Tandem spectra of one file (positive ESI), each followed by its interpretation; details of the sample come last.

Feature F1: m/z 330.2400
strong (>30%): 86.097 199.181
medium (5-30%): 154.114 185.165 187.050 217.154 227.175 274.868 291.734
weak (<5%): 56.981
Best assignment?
Ion C16H32N3O4+, likely [M+H]+ of C16H31N3O4; structure open. RT 13.7 min.
Fragment ions: 86.097 = C5H12N+; 185.165 = C10H21N2O+; 199.181 = C11H23N2O+

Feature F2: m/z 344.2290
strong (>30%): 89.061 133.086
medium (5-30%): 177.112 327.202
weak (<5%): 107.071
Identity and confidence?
C14H30O8, seen as [M+NH4]+; assigned to heptaethylene glycol, OCCOCCOCCOCCOCCOCCOCCO. RT 14.5 min.
Fragment ions: 89.061 = C4H9O2+ (piece *CCOCCO); 133.086 = C6H13O3+ (piece *CCOCCOCCO); 177.112 = C8H17O4+ (piece *CCOCCOCCOCCO)
Ranked candidates for C14H30O8 [M+NH4]+: heptaethylene glycol, OCCOCCOCCOCCOCCOCCOCCO (0.95); not listed (0.05)

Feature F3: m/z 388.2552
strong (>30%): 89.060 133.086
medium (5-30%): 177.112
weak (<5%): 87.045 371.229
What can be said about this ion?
C16H34O9, seen as [M+NH4]+; assigned to Octaethylene glycol, OCCOCCOCCOCCOCCOCCOCCOCCO. RT 16.9 min.
Fragment ions: 89.060 = C4H9O2+ (piece *CCOCCO); 133.086 = C6H13O3+ (piece *CCOCCOCCO)
Ranked candidates for C16H34O9 [M+NH4]+: Octaethylene glycol, OCCOCCOCCOCCOCCOCCOCCOCCO (0.91); not listed (0.09)

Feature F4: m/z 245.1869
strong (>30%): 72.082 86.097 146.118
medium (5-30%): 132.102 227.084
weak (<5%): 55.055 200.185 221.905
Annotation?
Ion C12H25N2O3+, likely [M+H]+ of C12H24N2O3; structure open. RT 13.2 min.
Fragment ions: 72.082 = C4H10N+; 86.097 = C5H12N+; 132.102 = C6H14NO2+; 146.118 = C7H16NO2+ (loss of C5H9NO)

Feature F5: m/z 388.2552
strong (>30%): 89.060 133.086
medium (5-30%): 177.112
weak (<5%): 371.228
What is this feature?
C16H34O9, seen as [M+NH4]+; assigned to Octaethylene glycol, OCCOCCOCCOCCOCCOCCOCCOCCO. RT 17.3 min.
Fragment ions: 89.060 = C4H9O2+ (piece *CCOCCO); 133.086 = C6H13O3+ (piece *CCOCCOCCO); 177.112 = C8H17O4+ (piece *CCOCCOCCOCCO)
Ranked candidates for C16H34O9 [M+NH4]+: Octaethylene glycol, OCCOCCOCCOCCOCCOCCOCCOCCO (0.91); not listed (0.09)

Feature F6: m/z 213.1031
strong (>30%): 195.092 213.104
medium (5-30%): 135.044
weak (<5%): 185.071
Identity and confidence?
Ion C13H13N2O+, likely [M+H]+ of C13H12N2O; structure open. RT 12.8 min.
Fragment ions: 195.092 = C13H11N2+ (loss of H2O); 213.104 = precursor
Ranked candidates for C13H12N2O [M+H]+: Cordysinin C, CC(O)c1nccc2c1[nH]c1ccccc12 (0.12); 1-(1H-perimidin-2-yl)ethanol, CC(O)C1=Nc2cccc3cccc(c23)N1 (0.03); (4-methyl-9H-pyrido[3,4-b]indol-3-yl)methanol, Cc1c(CO)ncc2[nH]c3ccccc3c12 (0.03); not listed (0.82)

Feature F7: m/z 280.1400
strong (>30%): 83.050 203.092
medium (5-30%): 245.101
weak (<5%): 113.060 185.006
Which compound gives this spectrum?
Ion C11H22NO7+, likely [M+NH4]+ of C11H18O7; structure open. RT 17.6 min.
Fragment ions: 83.050 = C5H7O+; 113.060 = C6H9O2+; 203.092 = C9H15O5+ (loss of C2H7NO2)
Ranked candidates for C11H18O7 [M+NH4]+: [2,2-bis(acetyloxymethyl)-3-hydroxypropyl] acetate, CC(=O)OCC(CO)(COC(C)=O)COC(C)=O (in silico) (0.14); methyl 2,2-bis(acetyloxymethyl)-4-hydroxybutanoate, COC(=O)C(CCO)(COC(C)=O)COC(C)=O (0.08); not listed (0.78)

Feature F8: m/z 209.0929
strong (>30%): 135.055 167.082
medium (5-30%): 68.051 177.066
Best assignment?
The ion is C10H13N2O3+. RT 17.6 min.
Fragment ions: 68.051 = C4H6N+; 135.055 = C7H7N2O+ (loss of C3H6O2); 167.082 = C8H11N2O2+ (loss of C2H2O); 177.066 = C9H9N2O2+ (loss of CH4O)
Ranked candidates for C10H12N2O3 [M+H]+: methyl N-(3-acetamidophenyl)carbamate, COC(=O)Nc1cccc(NC(C)=O)c1 (0.12); not listed (0.88)

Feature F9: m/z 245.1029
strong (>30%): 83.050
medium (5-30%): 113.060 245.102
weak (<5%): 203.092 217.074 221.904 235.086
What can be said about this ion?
The ion is C11H17O6+. RT 17.5 min.
Fragment ions: 83.050 = C5H7O+; 113.060 = C6H9O2+; 245.102 = precursor

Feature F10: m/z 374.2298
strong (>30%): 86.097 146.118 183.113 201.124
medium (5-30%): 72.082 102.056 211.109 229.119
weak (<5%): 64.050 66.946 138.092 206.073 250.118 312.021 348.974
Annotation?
Ion C17H32N3O6+, likely [M+H]+ of C17H31N3O6; structure open. RT 16.6 min.
Fragment ions: 72.082 = C4H10N+; 86.097 = C5H12N+; 102.056 = C4H8NO2+; 138.092 = C8H12NO+; 146.118 = C7H16NO2+; 201.124 = C9H17N2O3+; 211.109 = C10H15N2O3+; 229.119 = C10H17N2O4+

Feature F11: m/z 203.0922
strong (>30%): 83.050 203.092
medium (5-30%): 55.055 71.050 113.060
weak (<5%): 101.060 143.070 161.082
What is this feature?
The ion is C9H15O5+. RT 17.7 min.
Fragment ions: 55.055 = C4H7+; 71.050 = C4H7O+; 83.050 = C5H7O+; 101.060 = C5H9O2+; 113.060 = C6H9O2+ (loss of C3H6O3); 203.092 = precursor

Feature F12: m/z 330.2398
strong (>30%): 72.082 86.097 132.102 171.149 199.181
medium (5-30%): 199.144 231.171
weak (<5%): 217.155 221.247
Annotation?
Ion C16H32N3O4+, likely [M+H]+ of C16H31N3O4; structure open. RT 15.4 min.
Fragment ions: 72.082 = C4H10N+; 86.097 = C5H12N+; 132.102 = C6H14NO2+; 171.149 = C9H19N2O+; 199.181 = C11H23N2O+; 231.171 = C11H23N2O3+ (loss of C5H9NO)

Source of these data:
Organism or sample type: Streptomyces coelicolor
MS platform: Diones UltiMate 3000
Preparation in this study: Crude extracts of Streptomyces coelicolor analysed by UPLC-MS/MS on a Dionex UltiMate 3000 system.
Data set: Streptomyces data August 2019
